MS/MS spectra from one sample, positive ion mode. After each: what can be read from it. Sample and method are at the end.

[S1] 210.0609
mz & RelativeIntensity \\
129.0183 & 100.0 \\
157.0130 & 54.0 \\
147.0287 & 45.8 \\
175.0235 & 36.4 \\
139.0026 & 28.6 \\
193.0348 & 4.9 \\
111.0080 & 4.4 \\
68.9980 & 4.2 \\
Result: Putatively Citric acid (C6H8O7, [M+NH4]+): O=C(O)CC(O)(CC(=O)O)C(=O)O. Compound class: Organic acids and derivatives / Carboxylic acids and derivatives. It comes off at 0.5 min.
Fragment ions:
- m/z 68.9980 C3HO2+
- m/z 111.0080 C5H3O3+ (loss of CH9NO4)
- m/z 129.0183 C5H5O4+ (loss of CH7NO3)
- m/z 147.0287 C5H7O5+ (loss of CH5NO2)
- m/z 157.0130 C6H5O5+ (loss of 2 H2O + NH3)
- m/z 175.0235 C6H7O6+ (loss of H2O + NH3)
- m/z 193.0348 C6H9O7+ (loss of NH3)

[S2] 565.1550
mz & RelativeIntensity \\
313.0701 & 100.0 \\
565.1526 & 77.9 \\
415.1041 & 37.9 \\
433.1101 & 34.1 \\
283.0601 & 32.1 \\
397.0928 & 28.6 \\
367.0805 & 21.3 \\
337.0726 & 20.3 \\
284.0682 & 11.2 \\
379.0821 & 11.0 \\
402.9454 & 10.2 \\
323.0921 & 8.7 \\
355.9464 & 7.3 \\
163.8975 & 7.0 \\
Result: Likely formula C26H28O14 ([M+H]+, ion C26H29O14+). (p = 0.96). It comes off at 1.6 min.
Fragment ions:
- m/z 283.0601 C16H11O5+
- m/z 284.0682 C16H12O5+•
- m/z 313.0701 C17H13O6+
- m/z 323.0921 C19H15O5+
- m/z 367.0805 C20H15O7+
- m/z 397.0928 C21H17O8+
- m/z 565.1526 C26H29O14+ (precursor)
Chance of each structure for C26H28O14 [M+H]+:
- 17% O=c1cc(-c2ccc(O)cc2)oc2c(C3OC(CO)C(O)C(O)C3OC3OCC(O)C(O)C3O)c(O)cc(O)c12
- 13% Isovitexin 2''-O-arabinoside, O=c1cc(-c2ccc(O)cc2)oc2cc(O)c(C3OC(CO)C(O)C(O)C3OC3OCC(O)C(O)C3O)c(O)c12
- 70% not listed

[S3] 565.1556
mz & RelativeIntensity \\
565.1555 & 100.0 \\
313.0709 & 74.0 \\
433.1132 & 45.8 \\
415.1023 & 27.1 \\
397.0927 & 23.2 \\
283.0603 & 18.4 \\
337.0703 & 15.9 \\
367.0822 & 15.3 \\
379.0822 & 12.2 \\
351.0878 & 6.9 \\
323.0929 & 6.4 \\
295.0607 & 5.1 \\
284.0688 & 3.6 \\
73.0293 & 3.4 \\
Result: Likely formula C26H28O14 ([M+H]+, ion C26H29O14+). (p = 0.98). It comes off at 1.7 min.
Fragment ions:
- m/z 73.0293 C3H5O2+
- m/z 283.0603 C16H11O5+
- m/z 295.0607 C17H11O5+
- m/z 313.0709 C17H13O6+
- m/z 337.0703 C19H13O6+
- m/z 367.0822 C20H15O7+
- m/z 397.0927 C21H17O8+
- m/z 415.1023 C21H19O9+
- m/z 433.1132 C21H21O10+
- m/z 565.1555 C26H29O14+ (precursor)
Chance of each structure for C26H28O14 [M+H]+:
- 18% O=c1cc(-c2ccc(O)cc2)oc2c(C3OC(CO)C(O)C(O)C3OC3OCC(O)C(O)C3O)c(O)cc(O)c12
- 13% Isovitexin 2''-O-arabinoside, O=c1cc(-c2ccc(O)cc2)oc2cc(O)c(C3OC(CO)C(O)C(O)C3OC3OCC(O)C(O)C3O)c(O)c12
- 69% not listed

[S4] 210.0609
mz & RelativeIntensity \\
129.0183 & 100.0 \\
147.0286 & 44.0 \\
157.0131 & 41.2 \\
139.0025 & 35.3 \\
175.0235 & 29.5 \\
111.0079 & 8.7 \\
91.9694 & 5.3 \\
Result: C6H8O7, seen as [M+NH4]+. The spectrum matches Citric acid, O=C(O)CC(O)(CC(=O)O)C(=O)O (MSI level 2). Compound class: Carboxylic acids and derivatives. It comes off at 0.6 min.
Fragment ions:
- m/z 111.0079 C5H3O3+ (loss of CH9NO4)
- m/z 129.0183 C5H5O4+ (loss of CH7NO3)
- m/z 147.0286 C5H7O5+ (loss of CH5NO2)
- m/z 157.0131 C6H5O5+ (loss of 2 H2O + NH3)
- m/z 175.0235 C6H7O6+ (loss of H2O + NH3)

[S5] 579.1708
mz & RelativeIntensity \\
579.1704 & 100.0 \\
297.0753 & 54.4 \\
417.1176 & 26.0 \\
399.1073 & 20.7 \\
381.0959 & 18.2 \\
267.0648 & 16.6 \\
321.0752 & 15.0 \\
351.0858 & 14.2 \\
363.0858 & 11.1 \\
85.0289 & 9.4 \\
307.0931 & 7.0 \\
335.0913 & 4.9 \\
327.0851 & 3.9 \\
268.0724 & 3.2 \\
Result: The ion is C27H31O14+. Likely class: Flavonoids. (p = 1.00). It comes off at 1.1 min.
Fragment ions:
- m/z 85.0289 C4H5O2+
- m/z 267.0648 C16H11O4+
- m/z 297.0753 C17H13O5+
- m/z 321.0752 C19H13O5+
- m/z 335.0913 C20H15O5+
- m/z 351.0858 C20H15O6+
- m/z 381.0959 C21H17O7+
- m/z 399.1073 C21H19O8+
- m/z 417.1176 C21H21O9+
- m/z 579.1704 C27H31O14+ (precursor)

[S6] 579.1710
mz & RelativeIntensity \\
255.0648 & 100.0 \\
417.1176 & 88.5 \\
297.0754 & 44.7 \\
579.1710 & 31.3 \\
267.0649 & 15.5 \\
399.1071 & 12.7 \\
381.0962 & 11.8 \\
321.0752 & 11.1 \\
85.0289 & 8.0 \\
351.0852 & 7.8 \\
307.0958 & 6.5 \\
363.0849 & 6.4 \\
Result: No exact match. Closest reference: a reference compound, O=c1cc(-c2ccc(O)c(O)c2)oc2c(C3OC(CO)C(O)C(O)C3OC3OC(CO)C(O)C(O)C3O)c(O)cc(O)c12 ([M+H]+ 611.1607), shifted by -31.9898 (-O2). That gives C27H30O14 ([M+H]+). Suggests two oxygens fewer. Treat the relationship as a lead only. It comes off at 1.4 min.
Fragment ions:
- m/z 85.0289 C4H5O2+
- m/z 255.0648 C15H11O4+
- m/z 267.0649 C16H11O4+
- m/z 297.0754 C17H13O5+
- m/z 307.0958 C19H15O4+
- m/z 321.0752 C19H13O5+
- m/z 381.0962 C21H17O7+
- m/z 399.1071 C21H19O8+
- m/z 417.1176 C21H21O9+
- m/z 579.1710 C27H31O14+ (precursor)

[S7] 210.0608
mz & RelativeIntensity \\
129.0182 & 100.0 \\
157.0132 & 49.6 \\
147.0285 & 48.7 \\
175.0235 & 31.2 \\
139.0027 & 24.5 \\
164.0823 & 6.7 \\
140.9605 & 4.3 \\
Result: Putatively Citric acid (C6H8O7, [M+NH4]+): O=C(O)CC(O)(CC(=O)O)C(=O)O. (Carboxylic acids and derivatives). It comes off at 0.7 min.
Fragment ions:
- m/z 129.0182 C5H5O4+ (loss of CH7NO3)
- m/z 147.0285 C5H7O5+ (loss of CH5NO2)
- m/z 157.0132 C6H5O5+ (loss of 2 H2O + NH3)
- m/z 175.0235 C6H7O6+ (loss of H2O + NH3)

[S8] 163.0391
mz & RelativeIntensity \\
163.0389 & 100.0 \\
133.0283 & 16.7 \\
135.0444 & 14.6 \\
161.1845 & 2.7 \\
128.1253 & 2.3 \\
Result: Likely formula C9H6O3 ([M+H]+, ion C9H7O3+). (p = 0.94). It comes off at 0.3 min.
Fragment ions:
- m/z 133.0283 C8H5O2+ (loss of CH2O)
- m/z 135.0444 C8H7O2+ (loss of CO)
- m/z 163.0389 C9H7O3+ (precursor)
Chance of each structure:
- 44% 4-Methylphthalic anhydride, Cc1ccc2c(c1)C(=O)OC2=O as [M+H]+
- 11% 3-hydroxy-4-methoxy-3H-2-benzofuran-1-one, COc1cccc2c1C(O)OC2=O as [M+H-H2O]+
- 45% not listed

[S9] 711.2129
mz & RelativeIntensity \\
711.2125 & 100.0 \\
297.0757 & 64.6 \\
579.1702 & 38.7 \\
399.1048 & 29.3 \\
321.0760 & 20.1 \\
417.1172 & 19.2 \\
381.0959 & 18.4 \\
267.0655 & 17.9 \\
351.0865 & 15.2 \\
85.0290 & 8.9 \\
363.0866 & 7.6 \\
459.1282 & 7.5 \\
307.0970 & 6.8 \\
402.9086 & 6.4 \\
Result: Likely formula C32H38O18 ([M+H]+, ion C32H39O18+). Likely class: Isoflavonoids. (p = 0.96). It comes off at 1.1 min.
Fragment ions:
- m/z 85.0290 C4H5O2+
- m/z 267.0655 C16H11O4+
- m/z 297.0757 C17H13O5+
- m/z 307.0970 C19H15O4+
- m/z 321.0760 C19H13O5+
- m/z 351.0865 C20H15O6+
- m/z 363.0866 C21H15O6+
- m/z 381.0959 C21H17O7+
- m/z 417.1172 C21H21O9+
- m/z 459.1282 C23H23O10+
- m/z 579.1702 C27H31O14+
- m/z 711.2125 C32H39O18+ (precursor)
Chance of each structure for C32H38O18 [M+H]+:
- 48% O=c1c(-c2ccc(OC3OC(CO)C(O)C(O)C3O)cc2)coc2c(C3OC(COC4OCC(O)(CO)C4O)C(O)C(O)C3O)c(O)ccc12
- 3% O=c1c(-c2ccc(O)cc2)coc2c(C3OC(CO)C(O)C(O)C3O)c(OC3OCC(OC4OC(CO)C(O)C(O)C4O)C(O)C3O)ccc12
- 49% not listed

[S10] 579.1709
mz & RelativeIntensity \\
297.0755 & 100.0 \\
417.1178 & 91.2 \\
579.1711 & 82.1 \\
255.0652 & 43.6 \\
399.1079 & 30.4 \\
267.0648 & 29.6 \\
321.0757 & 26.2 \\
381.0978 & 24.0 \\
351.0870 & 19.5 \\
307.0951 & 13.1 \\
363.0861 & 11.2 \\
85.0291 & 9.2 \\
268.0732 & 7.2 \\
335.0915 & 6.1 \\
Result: Likely formula C27H30O14 ([M+H]+, ion C27H31O14+). Likely class: Flavonoids. (p = 0.97). It comes off at 1.5 min.
Fragment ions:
- m/z 85.0291 C4H5O2+
- m/z 255.0652 C15H11O4+
- m/z 267.0648 C16H11O4+
- m/z 297.0755 C17H13O5+
- m/z 321.0757 C19H13O5+
- m/z 335.0915 C20H15O5+
- m/z 351.0870 C20H15O6+
- m/z 381.0978 C21H17O7+
- m/z 399.1079 C21H19O8+
- m/z 417.1178 C21H21O9+
- m/z 579.1711 C27H31O14+ (precursor)

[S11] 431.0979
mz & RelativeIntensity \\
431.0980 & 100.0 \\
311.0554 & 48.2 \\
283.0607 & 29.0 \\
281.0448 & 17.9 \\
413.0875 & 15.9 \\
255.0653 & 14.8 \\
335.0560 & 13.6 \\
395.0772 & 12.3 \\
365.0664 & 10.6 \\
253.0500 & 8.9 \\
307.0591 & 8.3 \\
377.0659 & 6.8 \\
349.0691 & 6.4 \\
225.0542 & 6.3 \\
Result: Likely formula C21H18O10 ([M+H]+, ion C21H19O10+). (p = 0.74). It comes off at 1.5 min.
Fragment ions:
- m/z 225.0542 C14H9O3+
- m/z 253.0500 C15H9O4+
- m/z 255.0653 C15H11O4+
- m/z 281.0448 C16H9O5+
- m/z 283.0607 C16H11O5+
- m/z 311.0554 C17H11O6+
- m/z 335.0560 C19H11O6+ (loss of C2H8O4)
- m/z 365.0664 C20H13O7+ (loss of CH6O3)
- m/z 377.0659 C21H13O7+ (loss of 3 H2O)
- m/z 395.0772 C21H15O8+ (loss of 2 H2O)
- m/z 413.0875 C21H17O9+ (loss of H2O)
- m/z 431.0980 C21H19O10+ (precursor)

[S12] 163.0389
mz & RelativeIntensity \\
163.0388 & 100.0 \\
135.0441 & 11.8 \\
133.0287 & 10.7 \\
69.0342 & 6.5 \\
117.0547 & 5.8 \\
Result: The ion is C9H7O3+. May be an in-source fragment. (p = 0.99). It comes off at 1.0 min.
Fragment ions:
- m/z 133.0287 C8H5O2+ (loss of CH2O)
- m/z 135.0441 C8H7O2+ (loss of CO)
- m/z 163.0388 C9H7O3+ (precursor)

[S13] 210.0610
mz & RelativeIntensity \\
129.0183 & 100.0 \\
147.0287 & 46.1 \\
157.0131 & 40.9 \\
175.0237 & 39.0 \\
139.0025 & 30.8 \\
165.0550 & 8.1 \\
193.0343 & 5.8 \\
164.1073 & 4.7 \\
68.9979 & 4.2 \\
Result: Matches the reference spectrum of Citric acid. Formula C6H8O7, ion [M+NH4]+, structure O=C(O)CC(O)(CC(=O)O)C(=O)O. Compound class: Carboxylic acids and derivatives. It comes off at 0.6 min.
Fragment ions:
- m/z 68.9979 C3HO2+
- m/z 129.0183 C5H5O4+ (loss of CH7NO3)
- m/z 147.0287 C5H7O5+ (loss of CH5NO2)
- m/z 157.0131 C6H5O5+ (loss of 2 H2O + NH3)
- m/z 175.0237 C6H7O6+ (loss of H2O + NH3)
- m/z 193.0343 C6H9O7+ (loss of NH3)

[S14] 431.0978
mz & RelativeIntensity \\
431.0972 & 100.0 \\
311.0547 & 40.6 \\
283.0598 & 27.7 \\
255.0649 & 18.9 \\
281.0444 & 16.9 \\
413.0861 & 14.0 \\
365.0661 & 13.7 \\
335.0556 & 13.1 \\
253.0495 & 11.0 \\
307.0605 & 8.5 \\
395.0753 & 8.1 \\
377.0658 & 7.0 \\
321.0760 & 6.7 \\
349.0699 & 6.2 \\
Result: Likely formula C21H18O10 ([M+H]+, ion C21H19O10+). (p = 0.74). It comes off at 1.6 min.
Fragment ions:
- m/z 253.0495 C15H9O4+
- m/z 255.0649 C15H11O4+
- m/z 281.0444 C16H9O5+
- m/z 283.0598 C16H11O5+
- m/z 307.0605 C18H11O5+
- m/z 311.0547 C17H11O6+
- m/z 321.0760 C19H13O5+
- m/z 335.0556 C19H11O6+ (loss of C2H8O4)
- m/z 349.0699 C20H13O6+ (loss of CH6O4)
- m/z 365.0661 C20H13O7+ (loss of CH6O3)
- m/z 377.0658 C21H13O7+ (loss of 3 H2O)
- m/z 395.0753 C21H15O8+ (loss of 2 H2O)
- m/z 413.0861 C21H17O9+ (loss of H2O)
- m/z 431.0972 C21H19O10+ (precursor)

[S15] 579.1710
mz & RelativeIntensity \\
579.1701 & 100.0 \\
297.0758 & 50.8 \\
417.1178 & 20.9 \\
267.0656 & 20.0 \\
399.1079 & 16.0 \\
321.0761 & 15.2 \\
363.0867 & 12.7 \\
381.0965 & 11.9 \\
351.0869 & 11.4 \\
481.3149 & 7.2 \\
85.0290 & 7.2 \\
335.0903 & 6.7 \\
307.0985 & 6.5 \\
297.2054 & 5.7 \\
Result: The ion is C27H31O14+. Likely class: Flavonoids. (p = 1.00). It comes off at 1.2 min.
Fragment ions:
- m/z 85.0290 C4H5O2+
- m/z 267.0656 C16H11O4+
- m/z 297.0758 C17H13O5+
- m/z 321.0761 C19H13O5+
- m/z 351.0869 C20H15O6+
- m/z 381.0965 C21H17O7+
- m/z 399.1079 C21H19O8+
- m/z 417.1178 C21H21O9+
- m/z 579.1701 C27H31O14+ (precursor)

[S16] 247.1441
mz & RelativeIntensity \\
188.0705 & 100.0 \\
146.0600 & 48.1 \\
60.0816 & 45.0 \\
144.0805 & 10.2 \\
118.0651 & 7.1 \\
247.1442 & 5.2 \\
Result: Hypaphorine, C14H18N2O2, [M+H]+, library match (level 2). SMILES C[N+](C)(C)C(Cc1c[nH]c2ccccc12)C(=O)[O-]. Compound class: Organic acids and derivatives / Carboxylic acids and derivatives. It comes off at 1.6 min.
Fragment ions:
- m/z 60.0816 C3H10N+ protonated trimethylamine
- m/z 118.0651 C8H8N+ from *c1c[nH]c2ccccc12
- m/z 144.0805 C10H10N+
- m/z 146.0600 C9H8NO+
- m/z 188.0705 C11H10NO2+ (loss of C3H9N)
- m/z 247.1442 C14H19N2O2+ (precursor)

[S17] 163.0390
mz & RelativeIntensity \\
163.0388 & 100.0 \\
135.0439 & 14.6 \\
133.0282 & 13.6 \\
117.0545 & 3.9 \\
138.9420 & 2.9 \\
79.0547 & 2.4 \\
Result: Likely formula C9H6O3 ([M+H]+, ion C9H7O3+). (p = 0.93). It comes off at 1.6 min.
Fragment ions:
- m/z 79.0547 C6H7+ (loss of C3O3)
- m/z 133.0282 C8H5O2+ (loss of CH2O)
- m/z 135.0439 C8H7O2+ (loss of CO)
- m/z 163.0388 C9H7O3+ (precursor)
Chance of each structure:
- 38% 4-Methylphthalic anhydride, Cc1ccc2c(c1)C(=O)OC2=O as [M+H]+
- 6% 3-hydroxy-4-methoxy-3H-2-benzofuran-1-one, COc1cccc2c1C(O)OC2=O as [M+H-H2O]+
- 4% 3-methyl-1-benzofuran-2,6-dione, CC1=C2C=CC(=O)C=C2OC1=O as [M+H]+
- 52% not listed

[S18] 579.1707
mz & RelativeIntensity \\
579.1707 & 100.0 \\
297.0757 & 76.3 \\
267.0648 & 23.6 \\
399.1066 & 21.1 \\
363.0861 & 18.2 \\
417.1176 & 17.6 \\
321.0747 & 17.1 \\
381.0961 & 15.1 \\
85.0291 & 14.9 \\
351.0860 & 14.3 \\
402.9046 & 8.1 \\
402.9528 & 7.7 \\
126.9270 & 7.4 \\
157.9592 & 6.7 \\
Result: Likely formula C27H30O14 ([M+H]+, ion C27H31O14+). Likely class: Flavonoids. (p = 0.96). It comes off at 1.0 min.
Fragment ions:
- m/z 85.0291 C4H5O2+
- m/z 267.0648 C16H11O4+
- m/z 297.0757 C17H13O5+
- m/z 351.0860 C20H15O6+
- m/z 381.0961 C21H17O7+
- m/z 399.1066 C21H19O8+
- m/z 417.1176 C21H21O9+
- m/z 579.1707 C27H31O14+ (precursor)

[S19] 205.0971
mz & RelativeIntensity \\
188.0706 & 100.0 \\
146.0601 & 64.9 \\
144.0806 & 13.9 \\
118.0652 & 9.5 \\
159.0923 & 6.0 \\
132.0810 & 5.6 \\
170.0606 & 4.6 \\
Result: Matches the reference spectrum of Tryptophan. Formula C11H12N2O2, ion [M+H]+, structure NC(Cc1c[nH]c2ccccc12)C(=O)O. The spectrum does not separate it from O=C(O)CNCc1c[nH]c2ccccc12. Belongs to Organoheterocyclic compounds / Indoles and derivatives. It comes off at 1.3 min.
Fragment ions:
- m/z 118.0652 C8H8N+ (loss of C3H5NO2)
- m/z 132.0810 C9H10N+ (loss of C2H3NO2)
- m/z 144.0806 C10H10N+ (loss of CH3NO2)
- m/z 146.0601 C9H8NO+ (loss of C2H5NO)
- m/z 159.0923 C10H11N2+ (loss of CH2O2)
- m/z 170.0606 C11H8NO+ (loss of H2O + NH3)
- m/z 188.0706 C11H10NO2+ (loss of NH3)

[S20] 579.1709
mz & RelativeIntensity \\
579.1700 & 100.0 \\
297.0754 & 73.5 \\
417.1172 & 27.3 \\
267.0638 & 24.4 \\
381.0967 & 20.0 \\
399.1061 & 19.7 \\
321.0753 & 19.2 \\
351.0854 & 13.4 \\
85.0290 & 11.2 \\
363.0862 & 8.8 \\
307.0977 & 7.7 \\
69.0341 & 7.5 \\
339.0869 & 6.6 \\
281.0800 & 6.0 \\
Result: The ion is C27H31O14+. Likely class: Flavonoids. (p = 1.00). It comes off at 1.1 min.
Fragment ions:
- m/z 69.0341 C4H5O+
- m/z 85.0290 C4H5O2+
- m/z 281.0800 C17H13O4+
- m/z 297.0754 C17H13O5+
- m/z 321.0753 C19H13O5+
- m/z 339.0869 C19H15O6+
- m/z 351.0854 C20H15O6+
- m/z 381.0967 C21H17O7+
- m/z 417.1172 C21H21O9+
- m/z 579.1700 C27H31O14+ (precursor)

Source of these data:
Organism: Pueraria montana var. lobata
MS platform: orbitrap Q-Exactive focus
Sample metadata: material: root aqueous extract
Dataset: 2107 absorption Pueraria montana lobata
Keywords: Isoflavones, Pueraria montana var. lobata, intestinal permeability, intestinal biotransformation, Ussing chamber, untargeted mass spectrometry
